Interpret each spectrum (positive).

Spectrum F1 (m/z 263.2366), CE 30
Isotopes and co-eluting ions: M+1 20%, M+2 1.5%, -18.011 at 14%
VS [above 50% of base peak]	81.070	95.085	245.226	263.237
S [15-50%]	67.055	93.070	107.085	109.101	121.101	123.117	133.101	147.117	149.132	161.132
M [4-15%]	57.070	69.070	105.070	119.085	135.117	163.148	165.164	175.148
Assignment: Composition C18H31O+; not identified further. Likely class: Fatty Acyls. RT = 815 s.
Annotated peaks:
- m/z 263.237 C18H31O+ precursor
- m/z 245.226 C18H29+ (H2O lost)
- m/z 175.148 C13H19+ (C5H12O lost)
- m/z 165.164 C12H21+ (C6H10O lost)
- m/z 163.148 C12H19+
- m/z 161.132 C12H17+
- m/z 149.132 C11H17+
- m/z 147.117 C11H15+
- m/z 135.117 C10H15+
- m/z 123.117 C9H15+
- m/z 121.101 C9H13+
- m/z 119.085 C9H11+
- m/z 109.101 C8H13+
- m/z 107.085 C8H11+
- m/z 105.070 C8H9+
- m/z 95.085 C7H11+
- m/z 93.070 C7H9+
- m/z 81.070 C6H9+
- m/z 69.070 C5H9+
- m/z 67.055 C5H7+
- m/z 57.070 C4H9+

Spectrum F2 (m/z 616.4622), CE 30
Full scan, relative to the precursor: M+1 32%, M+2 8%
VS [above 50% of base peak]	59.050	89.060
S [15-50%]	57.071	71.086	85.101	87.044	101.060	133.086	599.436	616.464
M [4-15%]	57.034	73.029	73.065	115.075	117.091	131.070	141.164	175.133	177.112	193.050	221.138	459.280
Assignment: C30H66NO11+; most likely C30H62O11 as [M+NH4]+. No structure assigned. RT = 809 s.
Structure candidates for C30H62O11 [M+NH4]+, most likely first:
- CCCCCCCCCCOCCOCCOCCOCCOCCOCCOCCOCCOCCOCCO, p=0.46
- none of these, p=0.54
Annotated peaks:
- m/z 616.464 C30H66NO11+ precursor
- m/z 599.436 C30H63O11+ (NH3 lost)
- m/z 459.280 C20H43O11+
- m/z 221.138 C10H21O5+
- m/z 193.050 C10H9O4+
- m/z 177.112 C8H17O4+
- m/z 175.133 C9H19O3+
- m/z 141.164 C10H21+
- m/z 131.070 C6H11O3+
- m/z 117.091 C6H13O2+
- m/z 115.075 C6H11O2+
- m/z 101.060 C5H9O2+
- m/z 89.060 C4H9O2+
- m/z 87.044 C4H7O2+
- m/z 85.101 C6H13+
- m/z 73.065 C4H9O+
- m/z 73.029 C3H5O2+
- m/z 71.086 C5H11+
- m/z 59.050 C3H7O+
- m/z 57.071 C4H9+
- m/z 57.034 C3H5O+

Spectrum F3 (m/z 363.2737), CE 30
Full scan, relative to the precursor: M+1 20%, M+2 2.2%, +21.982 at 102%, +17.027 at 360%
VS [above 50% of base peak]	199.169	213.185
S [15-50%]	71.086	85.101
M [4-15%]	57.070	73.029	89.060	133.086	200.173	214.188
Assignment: C19H39O6+; most likely C19H38O6 as [M+H]+. No structure assigned. RT = 803 s.
Annotated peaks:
- m/z 213.185 C13H25O2+
- m/z 199.169 C12H23O2+
- m/z 89.060 C4H9O2+
- m/z 85.101 C6H13+
- m/z 73.029 C3H5O2+
- m/z 71.086 C5H11+
- m/z 57.070 C4H9+

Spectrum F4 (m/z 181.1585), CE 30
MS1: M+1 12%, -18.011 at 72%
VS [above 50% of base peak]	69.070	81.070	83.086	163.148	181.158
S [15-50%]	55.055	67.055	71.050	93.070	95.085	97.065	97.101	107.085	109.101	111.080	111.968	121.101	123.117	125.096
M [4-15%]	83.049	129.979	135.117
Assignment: Composition C12H21O+; not identified further. RT = 838 s.
Annotated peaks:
- m/z 181.158 C12H21O+ precursor
- m/z 163.148 C12H19+ (H2O lost)
- m/z 135.117 C10H15+ (C2H6O lost)
- m/z 125.096 C8H13O+ (C4H8 lost)
- m/z 123.117 C9H15+ (C3H6O lost)
- m/z 121.101 C9H13+ (C3H8O lost)
- m/z 111.080 C7H11O+ (C5H10 lost)
- m/z 109.101 C8H13+ (C4H8O lost)
- m/z 107.085 C8H11+ (C4H10O lost)
- m/z 97.101 C7H13+ (C5H8O lost)
- m/z 97.065 C6H9O+ (C6H12 lost)
- m/z 95.085 C7H11+ (C5H10O lost)
- m/z 93.070 C7H9+ (C5H12O lost)
- m/z 83.086 C6H11+ (C6H10O lost)
- m/z 83.049 C5H7O+ (C7H14 lost)
- m/z 81.070 C6H9+
- m/z 71.050 C4H7O+
- m/z 69.070 C5H9+
- m/z 67.055 C5H7+
- m/z 55.055 C4H7+

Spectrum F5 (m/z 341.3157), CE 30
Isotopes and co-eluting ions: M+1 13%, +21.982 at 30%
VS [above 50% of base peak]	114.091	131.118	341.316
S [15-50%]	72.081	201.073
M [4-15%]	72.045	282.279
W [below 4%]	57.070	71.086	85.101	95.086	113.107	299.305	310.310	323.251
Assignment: C20H41N2O2+; most likely C20H40N2O2 as [M+H]+. No structure assigned. RT = 816 s.
Structure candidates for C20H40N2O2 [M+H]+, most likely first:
- N-Acetyl-Myristoyl-Putrescine, CCCCCCCCCCCCCC(=O)NCCCCNC(C)=O (in silico), p=0.09
- none of these, p=0.91
Annotated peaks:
- m/z 341.316 C20H41N2O2+ precursor
- m/z 282.279 C18H36NO+ (C2H5NO lost)
- m/z 131.118 C6H15N2O+
- m/z 114.091 C6H12NO+
- m/z 72.081 C4H10N+
- m/z 72.045 C3H6NO+

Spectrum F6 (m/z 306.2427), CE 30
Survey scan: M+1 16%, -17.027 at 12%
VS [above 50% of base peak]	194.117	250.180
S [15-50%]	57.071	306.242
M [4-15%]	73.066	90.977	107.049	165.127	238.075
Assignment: Composition C19H32NO2+; not identified further. RT = 791 s.
Annotated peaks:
- m/z 306.242 C19H32NO2+ precursor
- m/z 250.180 C15H24NO2+ (C4H8 lost)
- m/z 194.117 C11H16NO2+
- m/z 165.127 C11H17O+
- m/z 107.049 C7H7O+
- m/z 73.066 C4H9O+
- m/z 57.071 C4H9+

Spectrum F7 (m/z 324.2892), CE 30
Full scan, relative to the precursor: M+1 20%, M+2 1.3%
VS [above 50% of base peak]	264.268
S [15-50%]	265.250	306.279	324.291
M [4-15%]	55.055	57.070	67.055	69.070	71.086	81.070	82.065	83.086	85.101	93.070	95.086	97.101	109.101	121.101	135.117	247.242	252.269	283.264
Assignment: Composition C20H38NO2+; not identified further. RT = 838 s.
Annotated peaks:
- m/z 324.291 C20H38NO2+ precursor
- m/z 306.279 C20H36NO+ (H2O lost)
- m/z 283.264 C18H35O2+ (C2H3N lost)
- m/z 264.268 C18H34N+ (C2H4O2 lost)
- m/z 252.269 C17H34N+ (C3H4O2 lost)
- m/z 247.242 C18H31+ (C2H7NO2 lost)
- m/z 135.117 C10H15+
- m/z 121.101 C9H13+
- m/z 109.101 C8H13+
- m/z 97.101 C7H13+
- m/z 95.086 C7H11+
- m/z 93.070 C7H9+
- m/z 85.101 C6H13+
- m/z 83.086 C6H11+
- m/z 82.065 C5H8N+
- m/z 81.070 C6H9+
- m/z 71.086 C5H11+
- m/z 69.070 C5H9+
- m/z 67.055 C5H7+
- m/z 57.070 C4H9+
- m/z 55.055 C4H7+

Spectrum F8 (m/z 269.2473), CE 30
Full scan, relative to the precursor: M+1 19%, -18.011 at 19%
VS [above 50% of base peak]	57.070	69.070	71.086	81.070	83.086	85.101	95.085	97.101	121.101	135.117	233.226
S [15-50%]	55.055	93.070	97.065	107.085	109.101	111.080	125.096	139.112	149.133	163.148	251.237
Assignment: Composition C17H33O2+; not identified further. RT = 818 s.
Structure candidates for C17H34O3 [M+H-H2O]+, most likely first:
- methyl 7-hydroxyhexadecanoate, CCCCCCCCCC(O)CCCCCC(=O)OC, p=0.07
- methyl 10-hydroxyhexadecanoate, CCCCCCC(O)CCCCCCCCC(=O)OC, p=0.07
- methyl 8-hydroxyhexadecanoate, CCCCCCCCC(O)CCCCCCC(=O)OC, p=0.06
- methyl 6-hydroxyhexadecanoate, CCCCCCCCCCC(O)CCCCC(=O)OC, p=0.05
- methyl 9-hydroxyhexadecanoate, CCCCCCCC(O)CCCCCCCC(=O)OC, p=0.03
- none of these, p=0.72
Annotated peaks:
- m/z 251.237 C17H31O+ (H2O lost)
- m/z 233.226 C17H29+ (2 H2O lost)
- m/z 139.112 C9H15O+
- m/z 135.117 C10H15+
- m/z 125.096 C8H13O+
- m/z 121.101 C9H13+
- m/z 111.080 C7H11O+
- m/z 109.101 C8H13+
- m/z 107.085 C8H11+
- m/z 97.101 C7H13+
- m/z 97.065 C6H9O+
- m/z 95.085 C7H11+
- m/z 93.070 C7H9+
- m/z 85.101 C6H13+
- m/z 83.086 C6H11+
- m/z 81.070 C6H9+
- m/z 71.086 C5H11+
- m/z 69.070 C5H9+
- m/z 57.070 C4H9+
- m/z 55.055 C4H7+

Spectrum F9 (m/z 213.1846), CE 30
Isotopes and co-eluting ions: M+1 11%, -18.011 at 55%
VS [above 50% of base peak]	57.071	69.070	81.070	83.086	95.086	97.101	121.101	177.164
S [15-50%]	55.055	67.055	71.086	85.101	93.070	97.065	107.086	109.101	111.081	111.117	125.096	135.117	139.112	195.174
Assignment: Composition C13H25O2+; not identified further. RT = 837 s.
Annotated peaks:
- m/z 195.174 C13H23O+ (H2O lost)
- m/z 177.164 C13H21+ (2 H2O lost)
- m/z 139.112 C9H15O+ (C4H10O lost)
- m/z 135.117 C10H15+ (C3H10O2 lost)
- m/z 125.096 C8H13O+ (C5H12O lost)
- m/z 111.117 C8H15+
- m/z 111.081 C7H11O+
- m/z 109.101 C8H13+
- m/z 107.086 C8H11+
- m/z 97.101 C7H13+
- m/z 97.065 C6H9O+
- m/z 95.086 C7H11+
- m/z 93.070 C7H9+
- m/z 85.101 C6H13+
- m/z 83.086 C6H11+
- m/z 81.070 C6H9+
- m/z 71.086 C5H11+
- m/z 69.070 C5H9+
- m/z 67.055 C5H7+
- m/z 57.071 C4H9+
- m/z 55.055 C4H7+

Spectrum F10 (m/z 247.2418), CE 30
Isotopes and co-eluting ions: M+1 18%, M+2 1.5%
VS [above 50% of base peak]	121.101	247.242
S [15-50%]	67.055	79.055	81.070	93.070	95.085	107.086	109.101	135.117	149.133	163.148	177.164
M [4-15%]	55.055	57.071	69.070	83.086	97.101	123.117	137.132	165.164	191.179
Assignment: Composition C18H31+; not identified further. RT = 836 s.
Annotated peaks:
- m/z 247.242 C18H31+ precursor
- m/z 191.179 C14H23+ (C4H8 lost)
- m/z 177.164 C13H21+ (C5H10 lost)
- m/z 165.164 C12H21+ (C6H10 lost)
- m/z 163.148 C12H19+ (C6H12 lost)
- m/z 149.133 C11H17+ (C7H14 lost)
- m/z 137.132 C10H17+
- m/z 135.117 C10H15+
- m/z 123.117 C9H15+
- m/z 121.101 C9H13+
- m/z 109.101 C8H13+
- m/z 107.086 C8H11+
- m/z 97.101 C7H13+
- m/z 95.085 C7H11+
- m/z 93.070 C7H9+
- m/z 83.086 C6H11+
- m/z 81.070 C6H9+
- m/z 79.055 C6H7+
- m/z 69.070 C5H9+
- m/z 67.055 C5H7+
- m/z 57.071 C4H9+
- m/z 55.055 C4H7+

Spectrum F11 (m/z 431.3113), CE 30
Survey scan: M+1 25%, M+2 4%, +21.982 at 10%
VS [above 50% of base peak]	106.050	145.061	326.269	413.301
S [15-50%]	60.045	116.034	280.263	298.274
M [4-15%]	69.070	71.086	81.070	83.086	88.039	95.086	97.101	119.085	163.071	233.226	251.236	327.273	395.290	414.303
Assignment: C22H43N2O6+; most likely C22H42N2O6 as [M+H]+. No structure assigned. Likely class: Carboxylic acids and derivatives. RT = 803 s.
Structure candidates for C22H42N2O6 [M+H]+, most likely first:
- N-3-hydroxy-13-methyl-hexadecanoyl glycyl-serine, CC(C)CCCCCCCCCCCC(O)CC(=O)NCC(=O)NC(CO)C(=O)O, p=0.30
- CCCCCCCCCCCCCCC(O)CC(=O)NCC(=O)NC(CO)C(=O)O (in silico), p=0.03
- CCCC(C)CCCCCCCCCC(O)CC(=O)NCC(=O)NC(CO)C(=O)O, p=0.03
- none of these, p=0.64
Annotated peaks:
- m/z 413.301 C22H41N2O5+ (H2O lost)
- m/z 395.290 C22H39N2O4+ (2 H2O lost)
- m/z 326.269 C19H36NO3+
- m/z 298.274 C18H36NO2+
- m/z 280.263 C18H34NO+
- m/z 251.236 C17H31O+
- m/z 233.226 C17H29+
- m/z 163.071 C5H11N2O4+
- m/z 145.061 C5H9N2O3+
- m/z 119.085 C9H11+
- m/z 116.034 C4H6NO3+
- m/z 106.050 C3H8NO3+
- m/z 97.101 C7H13+
- m/z 95.086 C7H11+
- m/z 88.039 C3H6NO2+
- m/z 83.086 C6H11+
- m/z 81.070 C6H9+
- m/z 71.086 C5H11+
- m/z 69.070 C5H9+
- m/z 60.045 C2H6NO+

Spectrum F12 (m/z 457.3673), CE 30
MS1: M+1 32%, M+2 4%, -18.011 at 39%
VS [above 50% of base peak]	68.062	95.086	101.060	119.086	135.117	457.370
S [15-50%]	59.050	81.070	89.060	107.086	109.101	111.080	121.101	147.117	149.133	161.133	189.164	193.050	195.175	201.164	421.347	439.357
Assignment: C30H49O3+; most likely C30H48O3 as [M+H]+. No structure assigned. RT = 797 s.
Annotated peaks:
- m/z 457.370 C30H49O3+ precursor
- m/z 439.357 C30H47O2+ (H2O lost)
- m/z 421.347 C30H45O+ (2 H2O lost)
- m/z 201.164 C15H21+
- m/z 195.175 C13H23O+
- m/z 189.164 C14H21+
- m/z 161.133 C12H17+
- m/z 149.133 C11H17+
- m/z 147.117 C11H15+
- m/z 135.117 C10H15+
- m/z 121.101 C9H13+
- m/z 119.086 C9H11+
- m/z 111.080 C7H11O+
- m/z 109.101 C8H13+
- m/z 107.086 C8H11+
- m/z 101.060 C5H9O2+
- m/z 95.086 C7H11+
- m/z 81.070 C6H9+
- m/z 59.050 C3H7O+

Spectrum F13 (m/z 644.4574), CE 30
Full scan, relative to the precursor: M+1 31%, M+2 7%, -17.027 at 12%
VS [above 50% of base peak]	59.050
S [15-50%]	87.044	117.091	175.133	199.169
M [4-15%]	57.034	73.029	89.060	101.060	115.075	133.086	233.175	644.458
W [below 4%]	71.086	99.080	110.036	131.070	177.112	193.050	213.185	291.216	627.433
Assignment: C31H66NO12+; most likely C31H62O12 as [M+NH4]+. No structure assigned. RT = 795 s.
Annotated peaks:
- m/z 644.458 C31H66NO12+ precursor
- m/z 233.175 C12H25O4+
- m/z 199.169 C12H23O2+
- m/z 175.133 C9H19O3+
- m/z 117.091 C6H13O2+
- m/z 115.075 C6H11O2+
- m/z 101.060 C5H9O2+
- m/z 89.060 C4H9O2+
- m/z 87.044 C4H7O2+
- m/z 73.029 C3H5O2+
- m/z 59.050 C3H7O+
- m/z 57.034 C3H5O+

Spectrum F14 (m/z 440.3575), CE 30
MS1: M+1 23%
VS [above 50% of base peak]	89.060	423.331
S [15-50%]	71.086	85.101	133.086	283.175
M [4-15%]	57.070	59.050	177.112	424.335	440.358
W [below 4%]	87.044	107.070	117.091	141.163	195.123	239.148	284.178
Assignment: C22H50NO7+; most likely C22H46O7 as [M+NH4]+. No structure assigned. RT = 810 s.
Structure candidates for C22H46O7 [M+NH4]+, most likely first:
- CCCCCCCCCCOCCOCCOCCOCCOCCOCCO, p=0.45
- CC(C)CCCCCCCOCCOCCOCCOCCOCCOCCO, p=0.06
- none of these, p=0.49
Annotated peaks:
- m/z 440.358 C22H50NO7+ precursor
- m/z 423.331 C22H47O7+ (NH3 lost)
- m/z 283.175 C12H27O7+
- m/z 177.112 C8H17O4+
- m/z 89.060 C4H9O2+
- m/z 85.101 C6H13+
- m/z 71.086 C5H11+
- m/z 59.050 C3H7O+
- m/z 57.070 C4H9+

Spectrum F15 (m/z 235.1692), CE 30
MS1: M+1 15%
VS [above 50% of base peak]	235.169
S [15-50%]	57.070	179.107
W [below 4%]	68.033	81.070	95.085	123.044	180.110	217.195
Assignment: Composition C15H23O2+; not identified further. RT = 808 s.
Annotated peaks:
- m/z 235.169 C15H23O2+ precursor
- m/z 179.107 C11H15O2+ (C4H8 lost)
- m/z 123.044 C7H7O2+
- m/z 57.070 C4H9+

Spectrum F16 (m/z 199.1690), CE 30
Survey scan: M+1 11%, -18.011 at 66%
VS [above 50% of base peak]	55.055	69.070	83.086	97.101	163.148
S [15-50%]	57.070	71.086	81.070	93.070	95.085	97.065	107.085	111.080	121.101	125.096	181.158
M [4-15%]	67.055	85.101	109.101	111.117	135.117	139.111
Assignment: Composition C12H23O2+; not identified further. RT = 838 s.
Structure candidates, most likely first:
- 5-Dodecanolide, CCCCCCCC1CCCC(=O)O1 as [M+H]+, p=0.30
- 3-hydroxylauric acid, CCCCCCCCCC(O)CC(=O)O as [M+H-H2O]+, p=0.03
- none of these, p=0.67
Annotated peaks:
- m/z 181.158 C12H21O+ (H2O lost)
- m/z 163.148 C12H19+ (2 H2O lost)
- m/z 139.111 C9H15O+ (C3H8O lost)
- m/z 135.117 C10H15+ (C2H8O2 lost)
- m/z 125.096 C8H13O+ (C4H10O lost)
- m/z 121.101 C9H13+ (C3H10O2 lost)
- m/z 111.117 C8H15+ (C4H8O2 lost)
- m/z 111.080 C7H11O+ (C5H12O lost)
- m/z 109.101 C8H13+ (C4H10O2 lost)
- m/z 107.085 C8H11+ (C4H12O2 lost)
- m/z 97.101 C7H13+
- m/z 97.065 C6H9O+
- m/z 95.085 C7H11+
- m/z 93.070 C7H9+
- m/z 85.101 C6H13+
- m/z 83.086 C6H11+
- m/z 81.070 C6H9+
- m/z 71.086 C5H11+
- m/z 69.070 C5H9+
- m/z 67.055 C5H7+
- m/z 57.070 C4H9+
- m/z 55.055 C4H7+

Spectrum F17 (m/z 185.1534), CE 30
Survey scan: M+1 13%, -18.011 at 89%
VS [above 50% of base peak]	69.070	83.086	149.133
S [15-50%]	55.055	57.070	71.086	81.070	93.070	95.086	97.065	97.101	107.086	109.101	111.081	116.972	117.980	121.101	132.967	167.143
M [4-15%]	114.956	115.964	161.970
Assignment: C11H21O2+; most likely C11H20O2 as [M+H]+. No structure assigned. RT = 838 s.
Annotated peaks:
- m/z 167.143 C11H19O+ (H2O lost)
- m/z 149.133 C11H17+ (2 H2O lost)
- m/z 121.101 C9H13+ (C2H8O2 lost)
- m/z 111.081 C7H11O+ (C4H10O lost)
- m/z 109.101 C8H13+ (C3H8O2 lost)
- m/z 107.086 C8H11+ (C3H10O2 lost)
- m/z 97.101 C7H13+ (C4H8O2 lost)
- m/z 97.065 C6H9O+ (C5H12O lost)
- m/z 95.086 C7H11+ (C4H10O2 lost)
- m/z 93.070 C7H9+ (C4H12O2 lost)
- m/z 83.086 C6H11+
- m/z 81.070 C6H9+
- m/z 71.086 C5H11+
- m/z 69.070 C5H9+
- m/z 57.070 C4H9+
- m/z 55.055 C4H7+

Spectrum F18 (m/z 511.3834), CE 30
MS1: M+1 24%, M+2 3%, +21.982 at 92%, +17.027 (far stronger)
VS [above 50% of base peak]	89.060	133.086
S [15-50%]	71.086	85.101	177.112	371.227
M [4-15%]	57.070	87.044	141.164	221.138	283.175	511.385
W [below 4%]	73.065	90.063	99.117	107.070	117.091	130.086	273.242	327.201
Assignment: Composition C26H55O9+; not identified further. Likely class: Organooxygen compounds. RT = 814 s.
Annotated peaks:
- m/z 511.385 C26H55O9+ precursor
- m/z 371.227 C16H35O9+
- m/z 283.175 C12H27O7+
- m/z 221.138 C10H21O5+
- m/z 177.112 C8H17O4+
- m/z 141.164 C10H21+
- m/z 89.060 C4H9O2+
- m/z 87.044 C4H7O2+
- m/z 85.101 C6H13+
- m/z 71.086 C5H11+
- m/z 57.070 C4H9+

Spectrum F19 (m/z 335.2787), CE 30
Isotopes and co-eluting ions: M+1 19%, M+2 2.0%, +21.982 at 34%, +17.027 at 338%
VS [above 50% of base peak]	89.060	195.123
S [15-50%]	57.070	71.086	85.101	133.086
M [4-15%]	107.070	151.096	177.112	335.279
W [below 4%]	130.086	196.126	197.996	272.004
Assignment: Composition C18H39O5+; not identified further. Likely class: Organooxygen compounds. RT = 812 s.
Annotated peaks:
- m/z 335.279 C18H39O5+ precursor
- m/z 195.123 C8H19O5+
- m/z 151.096 C6H15O4+
- m/z 107.070 C4H11O3+
- m/z 85.101 C6H13+
- m/z 71.086 C5H11+
- m/z 57.070 C4H9+

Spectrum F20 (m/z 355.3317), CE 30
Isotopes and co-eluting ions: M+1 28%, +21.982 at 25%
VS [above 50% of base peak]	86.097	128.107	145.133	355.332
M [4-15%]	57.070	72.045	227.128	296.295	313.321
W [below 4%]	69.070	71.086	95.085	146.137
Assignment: C21H43N2O2+; most likely C21H42N2O2 as [M+H]+. No structure assigned. Likely class: Carboximidic acids and derivatives. RT = 823 s.
Structure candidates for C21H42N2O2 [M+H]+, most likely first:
- CCCCCCCCCCCCCC(=O)NCCCCCNC(C)=O (in silico), p=0.20
- none of these, p=0.80
Annotated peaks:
- m/z 355.332 C21H43N2O2+ precursor
- m/z 313.321 C19H41N2O+ (C2H2O lost)
- m/z 296.295 C19H38NO+ (C2H5NO lost)
- m/z 145.133 C7H17N2O+
- m/z 128.107 C7H14NO+
- m/z 86.097 C5H12N+
- m/z 72.045 C3H6NO+
- m/z 57.070 C4H9+

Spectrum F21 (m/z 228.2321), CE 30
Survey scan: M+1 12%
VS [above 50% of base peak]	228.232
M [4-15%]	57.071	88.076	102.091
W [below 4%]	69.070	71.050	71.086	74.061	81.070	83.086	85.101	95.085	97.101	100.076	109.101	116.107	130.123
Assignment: [M+H]+ of C14H29NO: Tetradecanamide, CCCCCCCCCCCCCC(N)=O, or an isomer much like it. Likely class: Fatty Acyls. RT = 834 s.
Structure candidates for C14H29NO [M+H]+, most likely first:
- Tetradecanamide, CCCCCCCCCCCCCC(N)=O, p=0.93
- none of these, p=0.07
Annotated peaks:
- m/z 228.232 C14H30NO+ precursor
- m/z 130.123 C7H16NO+ (C7H14 lost)
- m/z 116.107 C6H14NO+
- m/z 109.101 C8H13+
- m/z 102.091 C5H12NO+
- m/z 100.076 C5H10NO+
- m/z 97.101 C7H13+
- m/z 95.085 C7H11+
- m/z 88.076 C4H10NO+
- m/z 85.101 C6H13+
- m/z 83.086 C6H11+
- m/z 81.070 C6H9+
- m/z 74.061 C3H8NO+
- m/z 71.086 C5H11+
- m/z 71.050 C4H7O+
- m/z 69.070 C5H9+
- m/z 57.071 C4H9+

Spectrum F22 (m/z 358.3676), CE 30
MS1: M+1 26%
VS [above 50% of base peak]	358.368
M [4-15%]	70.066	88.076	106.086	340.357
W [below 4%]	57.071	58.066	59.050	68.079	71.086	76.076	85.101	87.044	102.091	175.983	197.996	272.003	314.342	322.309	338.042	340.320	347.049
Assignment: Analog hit: Lauryldiethanolamine | CCCCCCCCCCCCN(CCO)CCO | [M+H]+ | delta +84.0939 | +C6H12. Likely C22H47NO2, observed as [M+H]+. The link is tentative. RT = 803 s.
Annotated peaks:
- m/z 358.368 C22H48NO2+ precursor
- m/z 340.357 C22H46NO+ (H2O lost)
- m/z 314.342 C20H44NO+ (C2H4O lost)
- m/z 106.086 C4H12NO2+
- m/z 102.091 C5H12NO+
- m/z 88.076 C4H10NO+
- m/z 85.101 C6H13+
- m/z 71.086 C5H11+
- m/z 70.066 C4H8N+
- m/z 58.066 C3H8N+
- m/z 57.071 C4H9+

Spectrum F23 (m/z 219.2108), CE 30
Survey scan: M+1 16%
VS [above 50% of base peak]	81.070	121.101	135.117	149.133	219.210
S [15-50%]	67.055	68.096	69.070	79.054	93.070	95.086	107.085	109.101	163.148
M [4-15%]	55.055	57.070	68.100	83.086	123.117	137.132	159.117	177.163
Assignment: Composition C16H27+; not identified further. RT = 801 s.
Annotated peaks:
- m/z 219.210 C16H27+ precursor
- m/z 177.163 C13H21+ (C3H6 lost)
- m/z 163.148 C12H19+ (C4H8 lost)
- m/z 149.133 C11H17+ (C5H10 lost)
- m/z 137.132 C10H17+ (C6H10 lost)
- m/z 135.117 C10H15+ (C6H12 lost)
- m/z 123.117 C9H15+ (C7H12 lost)
- m/z 121.101 C9H13+ (C7H14 lost)
- m/z 109.101 C8H13+
- m/z 107.085 C8H11+
- m/z 95.086 C7H11+
- m/z 93.070 C7H9+
- m/z 83.086 C6H11+
- m/z 81.070 C6H9+
- m/z 79.054 C6H7+
- m/z 69.070 C5H9+
- m/z 67.055 C5H7+
- m/z 57.070 C4H9+
- m/z 55.055 C4H7+

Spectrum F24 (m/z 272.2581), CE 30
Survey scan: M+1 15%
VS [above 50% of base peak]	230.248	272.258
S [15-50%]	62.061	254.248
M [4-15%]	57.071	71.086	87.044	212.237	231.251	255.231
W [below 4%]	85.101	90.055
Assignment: N-acylethanolamine; NAE 14:0; C16H33NO2; [M+H]+. RT = 818 s.
Annotated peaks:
- m/z 272.258 C16H34NO2+ precursor
- m/z 255.231 C16H31O2+ (NH3 lost)
- m/z 254.248 C16H32NO+ (H2O lost)
- m/z 230.248 C14H32NO+ (C2H2O lost)
- m/z 212.237 C14H30N+ (C2H4O2 lost)
- m/z 87.044 C4H7O2+
- m/z 71.086 C5H11+
- m/z 62.061 C2H8NO+
- m/z 57.071 C4H9+

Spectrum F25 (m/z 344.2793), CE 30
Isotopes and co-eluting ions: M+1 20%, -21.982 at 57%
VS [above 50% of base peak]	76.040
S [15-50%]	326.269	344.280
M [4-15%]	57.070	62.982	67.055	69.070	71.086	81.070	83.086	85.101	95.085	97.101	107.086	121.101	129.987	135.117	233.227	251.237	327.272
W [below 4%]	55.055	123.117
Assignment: Composition C19H38NO4+; not identified further. RT = 832 s.
Annotated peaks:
- m/z 344.280 C19H38NO4+ precursor
- m/z 326.269 C19H36NO3+ (H2O lost)
- m/z 251.237 C17H31O+ (C2H7NO3 lost)
- m/z 233.227 C17H29+
- m/z 135.117 C10H15+
- m/z 121.101 C9H13+
- m/z 107.086 C8H11+
- m/z 97.101 C7H13+
- m/z 95.085 C7H11+
- m/z 85.101 C6H13+
- m/z 83.086 C6H11+
- m/z 81.070 C6H9+
- m/z 76.040 C2H6NO2+
- m/z 71.086 C5H11+
- m/z 69.070 C5H9+
- m/z 67.055 C5H7+
- m/z 57.070 C4H9+

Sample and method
Instrument: Thermo Scientific Q Exactive Plus
Accession: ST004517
